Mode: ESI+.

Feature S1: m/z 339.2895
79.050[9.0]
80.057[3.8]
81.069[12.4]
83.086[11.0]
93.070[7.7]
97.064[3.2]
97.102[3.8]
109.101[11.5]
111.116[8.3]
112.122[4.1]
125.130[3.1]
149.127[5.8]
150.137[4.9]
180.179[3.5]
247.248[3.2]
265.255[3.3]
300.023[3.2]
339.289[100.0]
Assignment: The ion is C21H39O3+. Confidence 1.00. tR 6.5 min.
Ranked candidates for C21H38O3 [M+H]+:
Glycidyl oleate, CCCCCCCCC=CCCCCCCCC(=O)OCC1CO1: 7%
not listed: 93%
Peaks:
m/z 339.289 C21H39O3+ precursor
m/z 111.116 C8H15+
m/z 109.101 C8H13+
m/z 97.102 C7H13+
m/z 97.064 C6H9O+
m/z 93.070 C7H9+
m/z 83.086 C6H11+
m/z 81.069 C6H9+

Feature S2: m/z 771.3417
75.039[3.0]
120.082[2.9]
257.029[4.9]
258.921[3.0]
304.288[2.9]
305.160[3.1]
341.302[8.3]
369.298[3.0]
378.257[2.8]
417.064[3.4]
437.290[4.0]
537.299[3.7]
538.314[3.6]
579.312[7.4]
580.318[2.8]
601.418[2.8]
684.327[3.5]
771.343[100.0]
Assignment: Not annotated. tR 6.7 min.

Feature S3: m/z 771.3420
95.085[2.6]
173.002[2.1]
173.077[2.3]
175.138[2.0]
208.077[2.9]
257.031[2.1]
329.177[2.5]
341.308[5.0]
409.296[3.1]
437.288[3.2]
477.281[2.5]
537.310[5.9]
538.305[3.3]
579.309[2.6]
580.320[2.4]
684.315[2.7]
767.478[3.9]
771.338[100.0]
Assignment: Unassigned. tR 6.8 min.

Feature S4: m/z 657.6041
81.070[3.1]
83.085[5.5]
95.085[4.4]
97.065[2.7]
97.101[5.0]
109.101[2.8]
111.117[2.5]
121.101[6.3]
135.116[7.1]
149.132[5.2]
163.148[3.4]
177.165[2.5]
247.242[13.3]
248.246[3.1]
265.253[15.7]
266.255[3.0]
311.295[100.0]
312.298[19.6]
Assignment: The ion is C40H81O6+. Likely class: Fatty Acyls. Confidence 0.99. tR 6.8 min.
Peaks:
m/z 311.295 C20H39O2+
m/z 265.253 C18H33O+
m/z 247.242 C18H31+
m/z 149.132 C11H17+
m/z 135.116 C10H15+
m/z 121.101 C9H13+
m/z 97.101 C7H13+
m/z 95.085 C7H11+
m/z 83.085 C6H11+

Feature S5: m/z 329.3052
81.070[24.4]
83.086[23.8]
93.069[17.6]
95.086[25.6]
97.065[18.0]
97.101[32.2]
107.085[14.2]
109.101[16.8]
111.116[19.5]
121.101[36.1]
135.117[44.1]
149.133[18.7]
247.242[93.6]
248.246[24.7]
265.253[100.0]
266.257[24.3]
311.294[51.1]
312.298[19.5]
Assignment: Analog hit: MG 18:1 | [M+H]+ | delta -27.9949 | -CO. So [M+H]+ of C20H40O3. The scaffold is a hypothesis. tR 6.8 min.
Peaks:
m/z 311.294 C20H39O2+ (H2O lost)
m/z 265.253 C18H33O+ (C2H8O2 lost)
m/z 247.242 C18H31+ (C2H10O3 lost)
m/z 149.133 C11H17+ (C9H24O3 lost)
m/z 121.101 C9H13+
m/z 111.116 C8H15+
m/z 109.101 C8H13+
m/z 107.085 C8H11+
m/z 97.101 C7H13+
m/z 97.065 C6H9O+
m/z 95.086 C7H11+
m/z 93.069 C7H9+
m/z 83.086 C6H11+
m/z 81.070 C6H9+

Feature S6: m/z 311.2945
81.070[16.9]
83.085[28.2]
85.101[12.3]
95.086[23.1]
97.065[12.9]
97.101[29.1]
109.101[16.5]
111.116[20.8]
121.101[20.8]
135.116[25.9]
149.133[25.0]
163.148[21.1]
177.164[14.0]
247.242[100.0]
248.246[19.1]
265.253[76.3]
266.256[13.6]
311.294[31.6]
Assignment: FA 18:1 ethyl ester, C20H38O2, [M+H]+ (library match). Class: fatty acid ester. Co-elutes with S4, which gives this ion as a fragment: possibly formed in the source. tR 6.9 min.
Peaks:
m/z 311.294 C20H39O2+ precursor
m/z 265.253 C18H33O+ (C2H6O lost)
m/z 247.242 C18H31+ (C2H8O2 lost)
m/z 163.148 C12H19+ (C8H20O2 lost)
m/z 149.133 C11H17+ (C9H22O2 lost)
m/z 135.116 C10H15+ (C10H24O2 lost)
m/z 121.101 C9H13+ (C11H26O2 lost)
m/z 111.116 C8H15+
m/z 109.101 C8H13+
m/z 97.101 C7H13+
m/z 97.065 C6H9O+
m/z 95.086 C7H11+
m/z 85.101 C6H13+
m/z 83.085 C6H11+
m/z 81.070 C6H9+

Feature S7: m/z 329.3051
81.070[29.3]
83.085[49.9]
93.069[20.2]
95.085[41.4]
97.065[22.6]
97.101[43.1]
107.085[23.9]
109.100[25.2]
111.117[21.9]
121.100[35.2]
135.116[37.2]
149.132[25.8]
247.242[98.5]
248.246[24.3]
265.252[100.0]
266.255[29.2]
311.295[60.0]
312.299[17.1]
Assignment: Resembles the [M+H]+ spectrum of MG 18:1 (m/z 357.2999); the precursor differs by -CO. Ion C20H41O3+, neutral C20H40O3. The link is tentative. tR 6.9 min.
Peaks:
m/z 311.295 C20H39O2+ (H2O lost)
m/z 265.252 C18H33O+ (C2H8O2 lost)
m/z 247.242 C18H31+ (C2H10O3 lost)
m/z 149.132 C11H17+ (C9H24O3 lost)
m/z 135.116 C10H15+ (C10H26O3 lost)
m/z 121.100 C9H13+
m/z 111.117 C8H15+
m/z 109.100 C8H13+
m/z 107.085 C8H11+
m/z 97.101 C7H13+
m/z 97.065 C6H9O+
m/z 95.085 C7H11+
m/z 93.069 C7H9+
m/z 83.085 C6H11+
m/z 81.070 C6H9+

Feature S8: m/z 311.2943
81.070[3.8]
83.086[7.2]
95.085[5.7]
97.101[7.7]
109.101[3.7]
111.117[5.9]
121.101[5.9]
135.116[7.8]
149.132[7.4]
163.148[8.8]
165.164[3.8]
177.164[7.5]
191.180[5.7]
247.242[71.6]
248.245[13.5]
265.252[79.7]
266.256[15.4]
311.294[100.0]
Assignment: Ion C20H39O2+, likely [M+H]+ of C20H38O2; structure open. Confidence 0.98. tR 6.9 min.
Peaks:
m/z 311.294 C20H39O2+ precursor
m/z 265.252 C18H33O+ (C2H6O lost)
m/z 247.242 C18H31+ (C2H8O2 lost)
m/z 165.164 C12H21+ (C8H18O2 lost)
m/z 163.148 C12H19+ (C8H20O2 lost)
m/z 149.132 C11H17+ (C9H22O2 lost)
m/z 135.116 C10H15+ (C10H24O2 lost)
m/z 121.101 C9H13+ (C11H26O2 lost)
m/z 111.117 C8H15+
m/z 109.101 C8H13+
m/z 97.101 C7H13+
m/z 95.085 C7H11+
m/z 83.086 C6H11+
m/z 81.070 C6H9+

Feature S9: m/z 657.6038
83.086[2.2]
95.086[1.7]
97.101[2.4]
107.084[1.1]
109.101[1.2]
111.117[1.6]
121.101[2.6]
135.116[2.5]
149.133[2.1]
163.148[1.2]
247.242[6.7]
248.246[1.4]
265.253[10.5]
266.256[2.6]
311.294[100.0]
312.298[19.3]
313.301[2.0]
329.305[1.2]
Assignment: The ion is C40H81O6+. Likely class: Fatty Acyls. Confidence 0.99. tR 6.9 min.
Peaks:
m/z 311.294 C20H39O2+
m/z 265.253 C18H33O+
m/z 247.242 C18H31+

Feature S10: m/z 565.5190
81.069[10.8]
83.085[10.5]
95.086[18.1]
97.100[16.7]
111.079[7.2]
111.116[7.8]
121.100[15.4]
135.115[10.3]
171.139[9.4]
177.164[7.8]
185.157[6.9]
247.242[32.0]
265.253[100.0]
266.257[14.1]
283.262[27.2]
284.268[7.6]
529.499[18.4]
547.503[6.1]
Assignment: The ion is C36H69O4+. Likely class: Fatty Acyls. Confidence 1.00. tR 7.0 min.
Peaks:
m/z 283.262 C18H35O2+
m/z 265.253 C18H33O+
m/z 247.242 C18H31+
m/z 177.164 C13H21+
m/z 135.115 C10H15+
m/z 121.100 C9H13+
m/z 111.116 C8H15+
m/z 111.079 C7H11O+
m/z 97.100 C7H13+
m/z 95.086 C7H11+
m/z 83.085 C6H11+
m/z 81.069 C6H9+

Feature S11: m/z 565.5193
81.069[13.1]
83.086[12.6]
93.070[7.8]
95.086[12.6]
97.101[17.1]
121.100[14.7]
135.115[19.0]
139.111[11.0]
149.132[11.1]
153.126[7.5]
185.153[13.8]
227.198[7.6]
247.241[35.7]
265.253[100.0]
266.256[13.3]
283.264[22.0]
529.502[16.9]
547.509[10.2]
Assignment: The ion is C36H69O4+. Likely class: Fatty Acyls. Confidence 1.00. tR 7.0 min.
Peaks:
m/z 547.509 C36H67O3+ (H2O lost)
m/z 265.253 C18H33O+
m/z 247.241 C18H31+
m/z 185.153 C11H21O2+
m/z 153.126 C10H17O+
m/z 149.132 C11H17+
m/z 139.111 C9H15O+
m/z 121.100 C9H13+
m/z 97.101 C7H13+
m/z 95.086 C7H11+
m/z 93.070 C7H9+
m/z 83.086 C6H11+
m/z 81.069 C6H9+

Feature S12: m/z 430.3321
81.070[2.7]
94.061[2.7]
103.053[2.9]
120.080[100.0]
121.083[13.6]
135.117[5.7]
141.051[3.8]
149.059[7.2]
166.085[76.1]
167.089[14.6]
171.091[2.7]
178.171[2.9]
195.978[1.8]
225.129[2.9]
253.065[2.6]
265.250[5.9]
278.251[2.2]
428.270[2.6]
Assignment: Ion C27H44NO3+, likely [M+H]+ of C27H43NO3; structure open. Likely class: Carboxylic acids and derivatives. Confidence 0.98. tR 7.0 min.
Peaks:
m/z 265.250 C18H33O+ (C9H11NO2 lost)
m/z 166.085 C9H12NO2+
m/z 149.059 C9H9O2+
m/z 135.117 C10H15+
m/z 120.080 C8H10N+

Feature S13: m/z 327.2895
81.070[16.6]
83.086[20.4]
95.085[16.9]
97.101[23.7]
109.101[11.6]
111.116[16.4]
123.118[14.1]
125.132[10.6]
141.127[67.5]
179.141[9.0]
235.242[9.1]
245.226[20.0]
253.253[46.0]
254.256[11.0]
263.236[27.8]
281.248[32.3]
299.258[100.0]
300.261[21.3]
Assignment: Ion C20H39O3+, likely [M+H]+ of C20H38O3; structure open. Likely class: Fatty Acyls. Confidence 0.98. tR 7.0 min.
Ranked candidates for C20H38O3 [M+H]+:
ethyl 10-oxooctadecanoate, CCCCCCCCC(=O)CCCCCCCCC(=O)OCC: 25%
not listed: 75%
Peaks:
m/z 299.258 C18H35O3+ (C2H4 lost)
m/z 281.248 C18H33O2+ (C2H6O lost)
m/z 263.236 C18H31O+ (C2H8O2 lost)
m/z 253.253 C17H33O+ (C3H6O2 lost)
m/z 245.226 C18H29+ (C2H10O3 lost)
m/z 235.242 C17H31+ (C3H8O3 lost)
m/z 179.141 C12H19O+ (C8H20O2 lost)
m/z 141.127 C9H17O+ (C11H22O2 lost)
m/z 125.132 C9H17+
m/z 111.116 C8H15+
m/z 109.101 C8H13+
m/z 97.101 C7H13+
m/z 95.085 C7H11+
m/z 83.086 C6H11+
m/z 81.070 C6H9+

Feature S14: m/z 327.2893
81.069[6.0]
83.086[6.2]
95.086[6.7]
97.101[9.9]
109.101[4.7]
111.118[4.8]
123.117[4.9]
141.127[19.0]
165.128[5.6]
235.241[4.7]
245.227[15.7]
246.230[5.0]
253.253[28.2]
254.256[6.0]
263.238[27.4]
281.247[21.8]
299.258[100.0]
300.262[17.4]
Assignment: Ion C20H39O3+, likely [M+H]+ of C20H38O3; structure open. Confidence 0.99. tR 7.1 min.
Ranked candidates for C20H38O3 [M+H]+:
ethyl 10-oxooctadecanoate, CCCCCCCCC(=O)CCCCCCCCC(=O)OCC: 25%
not listed: 75%
Peaks:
m/z 299.258 C18H35O3+ (C2H4 lost)
m/z 281.247 C18H33O2+ (C2H6O lost)
m/z 253.253 C17H33O+ (C3H6O2 lost)
m/z 235.241 C17H31+ (C3H8O3 lost)
m/z 141.127 C9H17O+ (C11H22O2 lost)
m/z 123.117 C9H15+
m/z 109.101 C8H13+
m/z 97.101 C7H13+
m/z 95.086 C7H11+
m/z 83.086 C6H11+
m/z 81.069 C6H9+

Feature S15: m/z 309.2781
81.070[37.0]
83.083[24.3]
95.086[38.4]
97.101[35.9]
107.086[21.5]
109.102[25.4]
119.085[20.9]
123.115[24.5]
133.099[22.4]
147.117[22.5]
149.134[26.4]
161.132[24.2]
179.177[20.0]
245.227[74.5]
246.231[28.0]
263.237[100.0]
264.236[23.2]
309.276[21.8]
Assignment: Ion C20H37O2+, likely [M+H]+ of C20H36O2; structure open. Likely class: Fatty Acyls. Confidence 0.96. tR 7.9 min.
Peaks:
m/z 309.276 C20H37O2+ precursor
m/z 263.237 C18H31O+ (C2H6O lost)
m/z 245.227 C18H29+ (C2H8O2 lost)
m/z 161.132 C12H17+ (C8H20O2 lost)
m/z 147.117 C11H15+ (C9H22O2 lost)
m/z 119.085 C9H11+ (C11H26O2 lost)
m/z 109.102 C8H13+
m/z 97.101 C7H13+
m/z 95.086 C7H11+
m/z 81.070 C6H9+

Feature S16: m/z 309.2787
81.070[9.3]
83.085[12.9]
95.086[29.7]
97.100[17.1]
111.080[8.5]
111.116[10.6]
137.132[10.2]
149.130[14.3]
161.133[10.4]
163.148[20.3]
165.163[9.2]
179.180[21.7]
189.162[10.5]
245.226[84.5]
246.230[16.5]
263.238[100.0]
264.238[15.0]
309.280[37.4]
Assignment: Ion C20H37O2+, likely [M+H]+ of C20H36O2; structure open. Likely class: Fatty Acyls. Confidence 0.96. tR 7.9 min.
Peaks:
m/z 309.280 C20H37O2+ precursor
m/z 263.238 C18H31O+ (C2H6O lost)
m/z 245.226 C18H29+ (C2H8O2 lost)
m/z 165.163 C12H21+ (C8H16O2 lost)
m/z 163.148 C12H19+ (C8H18O2 lost)
m/z 161.133 C12H17+ (C8H20O2 lost)
m/z 137.132 C10H17+ (C10H20O2 lost)
m/z 111.116 C8H15+ (C12H22O2 lost)
m/z 111.080 C7H11O+ (C13H26O lost)
m/z 83.085 C6H11+
m/z 81.070 C6H9+

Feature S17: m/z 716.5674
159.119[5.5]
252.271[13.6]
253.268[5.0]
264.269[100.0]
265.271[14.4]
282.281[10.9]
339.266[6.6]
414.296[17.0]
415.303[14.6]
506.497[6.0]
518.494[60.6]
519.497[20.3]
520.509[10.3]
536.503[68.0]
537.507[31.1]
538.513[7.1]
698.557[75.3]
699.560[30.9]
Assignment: Ion C40H78NO9+, likely [M+H]+ of C40H77NO9; structure open. Likely class: Sphingolipids. Confidence 0.96. tR 8.4 min.
Peaks:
m/z 698.557 C40H76NO8+ (H2O lost)
m/z 536.503 C34H66NO3+ (C6H12O6 lost)
m/z 520.509 C34H66NO2+ (C6H12O7 lost)
m/z 518.494 C34H64NO2+ (C6H14O7 lost)
m/z 415.303 C23H43O6+
m/z 339.266 C24H35O+
m/z 264.269 C18H34N+

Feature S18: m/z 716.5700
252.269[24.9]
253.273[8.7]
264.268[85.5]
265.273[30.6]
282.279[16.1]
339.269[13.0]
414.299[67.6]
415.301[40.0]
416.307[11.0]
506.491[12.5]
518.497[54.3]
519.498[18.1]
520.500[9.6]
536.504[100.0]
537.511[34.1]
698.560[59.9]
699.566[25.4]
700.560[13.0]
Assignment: Ion C40H78NO9+, likely [M+H]+ of C40H77NO9; structure open. Likely class: Sphingolipids. Confidence 0.97. tR 8.4 min.
Peaks:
m/z 536.504 C34H66NO3+ (C6H12O6 lost)
m/z 506.491 C33H64NO2+
m/z 282.279 C18H36NO+
m/z 264.268 C18H34N+
m/z 252.269 C17H34N+

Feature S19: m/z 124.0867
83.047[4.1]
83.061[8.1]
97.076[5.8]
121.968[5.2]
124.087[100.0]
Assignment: The ion is C6H10N3+. Confidence 1.00. tR 8.5 min.
Peaks:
m/z 124.087 C6H10N3+ precursor
m/z 97.076 C5H9N2+ (HCN lost)
m/z 83.061 C4H7N2+ (C2H3N lost)

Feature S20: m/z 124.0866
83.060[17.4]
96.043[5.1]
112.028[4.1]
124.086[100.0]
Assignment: The ion is C6H10N3+. Confidence 0.97. tR 8.7 min.
Peaks:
m/z 124.086 C6H10N3+ precursor
m/z 83.060 C4H7N2+ (C2H3N lost)

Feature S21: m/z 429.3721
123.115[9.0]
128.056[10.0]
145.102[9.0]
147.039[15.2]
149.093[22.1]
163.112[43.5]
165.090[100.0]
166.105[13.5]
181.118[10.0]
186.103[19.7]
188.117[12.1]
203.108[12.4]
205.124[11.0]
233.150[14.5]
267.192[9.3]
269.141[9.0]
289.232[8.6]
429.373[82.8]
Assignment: The ion is C29H49O2+. Confidence 0.96. tR 8.8 min.
Peaks:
m/z 429.373 C29H49O2+ precursor
m/z 186.103 C13H14O+•
m/z 165.090 C10H13O2+
m/z 163.112 C11H15O+

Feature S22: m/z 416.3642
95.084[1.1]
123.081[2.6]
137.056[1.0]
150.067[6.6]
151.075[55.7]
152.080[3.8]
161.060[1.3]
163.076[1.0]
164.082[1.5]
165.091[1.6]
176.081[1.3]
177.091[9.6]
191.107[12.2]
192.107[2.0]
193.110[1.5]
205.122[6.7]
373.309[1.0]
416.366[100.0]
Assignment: Unknown. tR 9.0 min.

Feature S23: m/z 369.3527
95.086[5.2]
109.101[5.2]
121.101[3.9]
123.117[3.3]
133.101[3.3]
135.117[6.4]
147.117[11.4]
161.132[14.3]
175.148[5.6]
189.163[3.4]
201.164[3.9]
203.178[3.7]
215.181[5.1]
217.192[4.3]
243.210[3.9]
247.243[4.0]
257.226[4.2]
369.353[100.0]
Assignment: The ion is C27H45+. Confidence 1.00. tR 9.2 min.
Peaks:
m/z 369.353 C27H45+ precursor
m/z 257.226 C19H29+ (C8H16 lost)
m/z 243.210 C18H27+ (C9H18 lost)
m/z 203.178 C15H23+ (C12H22 lost)
m/z 201.164 C15H21+ (C12H24 lost)
m/z 189.163 C14H21+ (C13H24 lost)
m/z 175.148 C13H19+ (C14H26 lost)
m/z 161.132 C12H17+
m/z 147.117 C11H15+
m/z 135.117 C10H15+
m/z 133.101 C10H13+
m/z 123.117 C9H15+
m/z 121.101 C9H13+
m/z 109.101 C8H13+
m/z 95.086 C7H11+

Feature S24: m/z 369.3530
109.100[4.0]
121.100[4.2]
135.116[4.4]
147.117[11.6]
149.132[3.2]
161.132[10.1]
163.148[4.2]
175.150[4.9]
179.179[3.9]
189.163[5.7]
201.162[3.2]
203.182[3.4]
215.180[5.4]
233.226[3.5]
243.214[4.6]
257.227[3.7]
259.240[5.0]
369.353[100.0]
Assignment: The ion is C27H45+. Confidence 1.00. tR 9.2 min.
Peaks:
m/z 369.353 C27H45+ precursor
m/z 259.240 C19H31+ (C8H14 lost)
m/z 257.227 C19H29+ (C8H16 lost)
m/z 233.226 C17H29+ (C10H16 lost)
m/z 201.162 C15H21+ (C12H24 lost)
m/z 189.163 C14H21+ (C13H24 lost)
m/z 179.179 C13H23+ (C14H22 lost)
m/z 163.148 C12H19+
m/z 161.132 C12H17+
m/z 149.132 C11H17+
m/z 147.117 C11H15+
m/z 135.116 C10H15+
m/z 121.100 C9H13+
m/z 109.100 C8H13+

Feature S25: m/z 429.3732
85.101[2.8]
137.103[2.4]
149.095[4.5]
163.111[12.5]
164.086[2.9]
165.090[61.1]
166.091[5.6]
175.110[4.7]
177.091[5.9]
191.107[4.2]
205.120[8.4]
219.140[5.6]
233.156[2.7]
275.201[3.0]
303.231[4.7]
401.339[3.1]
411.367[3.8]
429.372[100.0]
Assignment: The ion is C29H49O2+. Confidence 0.99. tR 9.3 min.
Ranked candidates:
Cc1c(C)c2c(c(C)c1O)C=CC(C)(CCCC(C)CCCC(C)CCCC(C)C)O2 as [M+H]+: 12%
Tocopherylquinone, CC1=C(C)C(=O)C(CCC(C)(O)CCCC(C)CCCC(C)CCCC(C)C)=C(C)C1=O as [M+H-H2O]+: 9%
Cc1c(C)c2c(c(C)c1O)CCC(C)(CCCC(C)CCCC(C)CCCC(C)(C)O)O2 as [M+H-H2O]+: 4%
13-hydroxy-alpha-tocopherol, Cc1c(C)c2c(c(C)c1O)CCC(C)(CCCC(C)CCCC(C)CCCC(C)CO)O2 as [M+H-H2O]+: 3%
not listed: 72%
Peaks:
m/z 429.372 C29H49O2+ precursor
m/z 401.339 C27H45O2+ (C2H4 lost)
m/z 303.231 C20H31O2+ (C9H18 lost)
m/z 191.107 C12H15O2+
m/z 177.091 C11H13O2+
m/z 175.110 C12H15O+
m/z 165.090 C10H13O2+
m/z 163.111 C11H15O+
m/z 149.095 C10H13O+
m/z 85.101 C6H13+

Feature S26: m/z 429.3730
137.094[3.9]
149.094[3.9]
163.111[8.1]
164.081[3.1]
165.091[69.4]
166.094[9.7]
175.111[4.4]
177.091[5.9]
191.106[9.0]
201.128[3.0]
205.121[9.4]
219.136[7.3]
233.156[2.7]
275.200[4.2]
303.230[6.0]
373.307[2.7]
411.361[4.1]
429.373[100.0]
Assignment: The ion is C29H49O2+. Likely class: Prenol lipids. Confidence 0.98. tR 9.3 min.
Peaks:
m/z 429.373 C29H49O2+ precursor
m/z 411.361 C29H47O+ (H2O lost)
m/z 303.230 C20H31O2+ (C9H18 lost)
m/z 275.200 C18H27O2+ (C11H22 lost)
m/z 219.136 C14H19O2+
m/z 205.121 C13H17O2+
m/z 201.128 C14H17O+
m/z 191.106 C12H15O2+
m/z 177.091 C11H13O2+
m/z 175.111 C12H15O+
m/z 165.091 C10H13O2+
m/z 163.111 C11H15O+

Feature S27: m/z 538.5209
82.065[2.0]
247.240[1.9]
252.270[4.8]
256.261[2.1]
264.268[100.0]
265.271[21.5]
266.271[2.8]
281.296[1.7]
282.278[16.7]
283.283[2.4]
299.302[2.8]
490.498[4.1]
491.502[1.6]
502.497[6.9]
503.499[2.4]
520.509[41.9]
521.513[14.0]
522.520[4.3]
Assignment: Fragments are those of a ceramide. Mass fits Cer 18:1;O2/16:0, C34H67NO3, as [M+H]+. Double-bond positions are not determined. tR 9.5 min.
Peaks:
m/z 520.509 C34H66NO2+ (H2O lost)
m/z 502.497 C34H64NO+ (2 H2O lost)
m/z 490.498 C33H64NO+ (CH4O2 lost)
m/z 282.278 C18H36NO+
m/z 264.268 C18H34N+

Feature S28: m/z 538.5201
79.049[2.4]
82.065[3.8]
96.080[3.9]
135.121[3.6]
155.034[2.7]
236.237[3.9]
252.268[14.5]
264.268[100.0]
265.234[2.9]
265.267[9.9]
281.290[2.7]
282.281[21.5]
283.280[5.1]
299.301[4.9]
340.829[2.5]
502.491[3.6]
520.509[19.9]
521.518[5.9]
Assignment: Lipid: Cer 18:1;O2/16:0 (C34H67NO3, [M+H]+). tR 9.6 min.
Peaks:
m/z 520.509 C34H66NO2+ (H2O lost)
m/z 264.268 C18H34N+
m/z 252.268 C17H34N+

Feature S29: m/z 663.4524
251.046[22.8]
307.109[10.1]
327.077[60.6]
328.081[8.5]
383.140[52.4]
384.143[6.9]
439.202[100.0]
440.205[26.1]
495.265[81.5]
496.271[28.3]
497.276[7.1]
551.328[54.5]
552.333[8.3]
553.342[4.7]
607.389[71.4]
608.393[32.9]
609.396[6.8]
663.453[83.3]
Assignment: Level 2: Tris(2,4-di-tert-butylphenyl)phosphate | C42H63O4P | [M+H]+ | CC(C)(C)c1ccc(OP(=O)(Oc2ccc(C(C)(C)C)cc2C(C)(C)C)Oc2ccc(C(C)(C)C)cc2C(C)(C)C)c(C(C)(C)C)c1. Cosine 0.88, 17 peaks. tR 9.9 min.
Peaks:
m/z 663.453 C42H64O4P+ precursor
m/z 607.389 C38H56O4P+ (C4H8 lost)
m/z 551.328 C34H48O4P+ (C8H16 lost)
m/z 495.265 C30H40O4P+ (C12H24 lost)
m/z 439.202 C26H32O4P+
m/z 383.140 C22H24O4P+
m/z 327.077 C18H16O4P+

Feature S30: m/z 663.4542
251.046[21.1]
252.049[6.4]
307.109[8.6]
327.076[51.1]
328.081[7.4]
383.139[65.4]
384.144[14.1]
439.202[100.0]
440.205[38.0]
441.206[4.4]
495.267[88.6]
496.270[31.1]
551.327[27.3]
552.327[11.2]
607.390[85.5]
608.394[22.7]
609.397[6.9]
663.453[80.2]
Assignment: Putatively Tris(2,4-di-tert-butylphenyl)phosphate (C42H63O4P, [M+H]+): CC(C)(C)c1ccc(OP(=O)(Oc2ccc(C(C)(C)C)cc2C(C)(C)C)Oc2ccc(C(C)(C)C)cc2C(C)(C)C)c(C(C)(C)C)c1 Stereochemistry is not determined. Belongs to Organic acids and derivatives > Organic phosphoric acids and derivatives. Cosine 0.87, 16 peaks. tR 9.9 min.
Peaks:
m/z 663.453 C42H64O4P+ precursor
m/z 607.390 C38H56O4P+ (C4H8 lost)
m/z 551.327 C34H48O4P+ (C8H16 lost)
m/z 495.267 C30H40O4P+ (C12H24 lost)
m/z 439.202 C26H32O4P+
m/z 383.139 C22H24O4P+
m/z 327.076 C18H16O4P+

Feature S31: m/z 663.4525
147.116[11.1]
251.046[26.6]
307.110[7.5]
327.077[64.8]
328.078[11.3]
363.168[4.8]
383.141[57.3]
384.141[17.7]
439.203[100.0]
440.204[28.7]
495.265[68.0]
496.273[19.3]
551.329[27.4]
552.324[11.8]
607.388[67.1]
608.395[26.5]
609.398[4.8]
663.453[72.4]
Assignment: Formula C42H63O4P, ion [M+H]+. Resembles Tris(2,4-di-tert-butylphenyl)phosphate (CC(C)(C)c1ccc(OP(=O)(Oc2ccc(C(C)(C)C)cc2C(C)(C)C)Oc2ccc(C(C)(C)C)cc2C(C)(C)C)c(C(C)(C)C)c1) but not peak for peak; possibly an isomer. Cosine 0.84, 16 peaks. tR 9.9 min.
Peaks:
m/z 663.453 C42H64O4P+ precursor
m/z 607.388 C38H56O4P+ (C4H8 lost)
m/z 551.329 C34H48O4P+ (C8H16 lost)
m/z 496.273 C30H41O4P+•
m/z 495.265 C30H40O4P+ (C12H24 lost)
m/z 439.203 C26H32O4P+
m/z 383.141 C22H24O4P+
m/z 327.077 C18H16O4P+

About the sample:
Organism: Homo sapiens
Acquired on: maXis
Clinical group: liver cirrhosis
Material: feces
Method: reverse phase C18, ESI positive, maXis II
Extract: methanol-water (1:1)
Dataset: twin study
Tags: fecal, NAFLD, twins
